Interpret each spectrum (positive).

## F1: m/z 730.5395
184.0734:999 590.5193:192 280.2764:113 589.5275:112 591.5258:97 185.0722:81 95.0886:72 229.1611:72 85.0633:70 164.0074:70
The ion is C40H77NO8P+. Likely class: Glycerophospholipids. Confidence 0.98. Observed at 8.5 min.

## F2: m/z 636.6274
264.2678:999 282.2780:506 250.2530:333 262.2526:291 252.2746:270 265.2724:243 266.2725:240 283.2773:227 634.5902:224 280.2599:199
Cer 41:1;O2, C41H81NO3, [M+H]+; ceramide by its class-specific fragments. Observed at 10.5 min.
Annotated peaks: 250.2530: C17H32N+ | 262.2526: C18H32N+ | 264.2678: C18H34N+ | 282.2780: C18H36NO+

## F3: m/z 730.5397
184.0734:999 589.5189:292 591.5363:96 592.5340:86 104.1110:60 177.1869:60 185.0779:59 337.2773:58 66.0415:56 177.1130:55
The ion is C40H77NO8P+. Likely class: Glycerophospholipids. Confidence 0.97. Observed at 8.6 min.
Annotated peaks: 589.5189: C38H69O4+ | 591.5363: C38H71O4+

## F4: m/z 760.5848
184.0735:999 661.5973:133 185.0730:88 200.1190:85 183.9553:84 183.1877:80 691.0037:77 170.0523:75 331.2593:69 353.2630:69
phosphatidylcholine; PC 34:1; C42H82NO8P; [M+H]+. Observed at 11.3 min.

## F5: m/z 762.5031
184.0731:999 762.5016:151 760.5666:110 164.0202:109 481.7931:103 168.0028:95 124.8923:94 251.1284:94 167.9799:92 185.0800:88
The ion is best explained as C43H73NO8P+. Observed at 11.7 min.
Annotated peaks: 185.0800: C9H13O4+ | 251.1284: C14H19O4+ | 762.5016: precursor

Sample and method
Mass spectrometer: maXis
Sample: run type: blank
Data set: CF Strains ASM Media
Accession: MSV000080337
